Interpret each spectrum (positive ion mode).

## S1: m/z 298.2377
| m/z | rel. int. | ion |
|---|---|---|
| 57.0705 | 10 | C4H9+ |
| 74.0970 | 100 | C4H12N+ |
| 102.0552 | 16 | C4H8NO2+ |
| 139.1111 | 6 |  |
| 146.1045 | 5 |  |
| 160.0966 | 10 | C7H14NO3+ |
| 218.7563 | 8 |  |
| 218.7823 | 19 |  |
ID: Composition C17H32NO3+; not identified further. (p = 0.92). Elutes at 6.1 min.

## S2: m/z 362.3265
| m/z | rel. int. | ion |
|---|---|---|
| 57.0704 | 13 | C4H9+ |
| 58.0657 | 8 | C3H8N+ |
| 71.0861 | 5 | C5H11+ |
| 74.0971 | 46 | C4H12N+ |
| 75.0446 | 5 | C3H7O2+ |
| 88.0761 | 6 | C4H10NO+ |
| 102.0917 | 17 | C5H12NO+ |
| 107.9578 | 3 |  |
| 118.0868 | 3 | C5H12NO2+ |
| 120.1020 | 33 | C5H14NO2+ |
| 135.0804 | 3 | C9H11O+ |
| 168.1172 | 3 |  |
| 211.0472 | 3 |  |
| 223.0157 | 6 |  |
| 318.3016 | 4 | C18H40NO3+ loss of C2H4O |
| 362.3259 | 100 | C20H44NO4+ precursor |
ID: Composition C20H44NO4+; not identified further. Class: Organonitrogen compounds. (p = 1.00). Elutes at 7.7 min.

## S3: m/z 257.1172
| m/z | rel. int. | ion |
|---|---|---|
| 69.0339 | 5 | C4H5O+ |
| 111.0443 | 100 | C6H7O2+ |
| 119.0858 | 13 | C9H11+ |
| 143.0856 | 5 | C11H11+ |
| 147.0803 | 99 | C10H11O+ |
| 155.0857 | 7 | C12H11+ |
| 159.0800 | 11 | C11H11O+ loss of C5H6O2 |
| 169.1011 | 8 | C13H13+ loss of C3H4O3 |
| 171.1171 | 6 | C13H15+ loss of C3H2O3 |
| 183.1164 | 12 | C14H15+ loss of C2H2O3 |
| 197.0962 | 15 | C14H13O+ loss of C2H4O2 |
| 197.1315 | 10 |  |
| 211.1125 | 20 | C15H15O+ loss of CH2O2 |
| 211.1482 | 9 |  |
| 222.7915 | 5 |  |
| 222.8135 | 7 |  |
| 239.1051 | 7 |  |
| 257.1171 | 44 | C16H17O3+ precursor |
ID: Composition C16H17O3+; not identified further. (p = 0.99). Elutes at 7.9 min.

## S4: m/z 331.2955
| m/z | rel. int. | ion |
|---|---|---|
| 57.0706 | 7 | C4H9+ |
| 71.0065 | 5 |  |
| 74.0971 | 100 | C4H12N+ |
| 93.0702 | 6 | C7H9+ |
| 105.8911 | 6 |  |
| 107.0863 | 5 | C8H11+ |
| 110.8656 | 5 |  |
| 133.1011 | 6 | C10H13+ |
| 145.1011 | 5 | C11H13+ |
| 171.1156 | 6 |  |
| 183.1169 | 9 |  |
| 187.1115 | 6 |  |
| 211.1125 | 7 |  |
| 220.2478 | 22 |  |
| 253.1200 | 7 |  |
| 271.1694 | 6 |  |
| 285.1854 | 11 |  |
| 313.1807 | 11 |  |
ID: Composition C18H39N2O3+; not identified further. Another ion of the same compound would help confirm this. (p = 0.98). Elutes at 8.5 min.

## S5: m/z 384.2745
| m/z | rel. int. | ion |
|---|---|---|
| 57.0706 | 12 | C4H9+ |
| 74.0970 | 100 | C4H12N+ |
| 129.0061 | 4 |  |
| 211.1101 | 5 |  |
| 217.1927 | 5 |  |
| 222.1619 | 12 | C14H22O2+• |
| 246.9881 | 5 |  |
| 303.3214 | 7 |  |
ID: Composition C21H38NO5+; not identified further. (p = 0.98). Elutes at 8.6 min.

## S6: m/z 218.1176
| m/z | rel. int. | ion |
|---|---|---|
| 128.9509 | 4 |  |
| 135.9267 | 3 |  |
| 146.9610 | 2 |  |
| 153.9368 | 4 |  |
| 175.0993 | 16 | C11H13NO+• |
| 190.1229 | 15 | C12H16NO+ loss of CO |
| 203.0947 | 3 | C12H13NO2+• |
| 218.1176 | 100 | C13H16NO2+ precursor |
ID: Composition C13H16NO2+; not identified further. (p = 0.98). Elutes at 8.8 min.
Structure candidates for C13H15NO2 [M+H]+, most likely first: 7-methoxy-1,2,4-trimethylindole-3-carbaldehyde, COc1ccc(C)c2c(C=O)c(C)n(C)c12 (6%); 5-methoxy-1,2,7-trimethylindole-3-carbaldehyde, COc1cc(C)c2c(c1)c(C=O)c(C)n2C (4%); something else (90%)

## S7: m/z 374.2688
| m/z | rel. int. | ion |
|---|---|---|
| 57.0705 | 14 | C4H9+ |
| 74.0970 | 100 | C4H12N+ |
| 218.2677 | 15 |  |
| 303.3328 | 6 |  |
ID: Composition C23H36NO3+; not identified further. (p = 0.99). Elutes at 9.3 min.
Structure candidates for C23H35NO3 [M+H]+, most likely first: CC(C)CNC(=O)C1CC2C3CCC4OC(=O)C=CC4(C)C3CCC2(C)C1 (4%); CC(C)CNC(=O)C1CCC2C3CCC4OC(=O)C=CC4(C)C3CCC12C (4%); CC(C)CNC(=O)CCCCCCCCCC=Cc1ccc2c(c1)OCO2 (in silico) (4%); something else (88%)

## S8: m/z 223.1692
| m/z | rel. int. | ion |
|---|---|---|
| 69.0339 | 22 | C4H5O+ |
| 83.0497 | 81 | C5H7O+ |
| 97.0648 | 7 | C6H9O+ |
| 105.0704 | 8 | C8H9+ |
| 107.0855 | 14 | C8H11+ |
| 109.1016 | 6 | C8H13+ |
| 121.1015 | 7 | C9H13+ |
| 123.0807 | 10 | C8H11O+ |
| 125.0964 | 89 | C8H13O+ loss of C6H10O |
| 139.1118 | 100 | C9H15O+ loss of C5H8O |
| 149.0951 | 5 |  |
| 163.1113 | 6 | C11H15O+ loss of C3H8O |
| 167.1067 | 68 | C10H15O2+ loss of C4H8 |
| 177.1290 | 5 |  |
| 177.1638 | 5 | C13H21+ loss of CH2O2 |
| 187.1493 | 5 | C14H19+ loss of 2 H2O |
| 195.1156 | 14 |  |
| 223.1696 | 12 | C14H23O2+ precursor |
ID: Composition C14H23O2+; not identified further. (p = 1.00). Elutes at 9.4 min.

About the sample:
Source given for the study: environmental samples
Instrument: Q Exactive
Study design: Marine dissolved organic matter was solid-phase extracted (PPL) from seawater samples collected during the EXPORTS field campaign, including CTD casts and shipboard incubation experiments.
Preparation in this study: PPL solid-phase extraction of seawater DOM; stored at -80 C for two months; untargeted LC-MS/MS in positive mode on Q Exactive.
Setting: CTD cast seawater
Method: LC-MS/MS positive mode, Q Exactive
Material: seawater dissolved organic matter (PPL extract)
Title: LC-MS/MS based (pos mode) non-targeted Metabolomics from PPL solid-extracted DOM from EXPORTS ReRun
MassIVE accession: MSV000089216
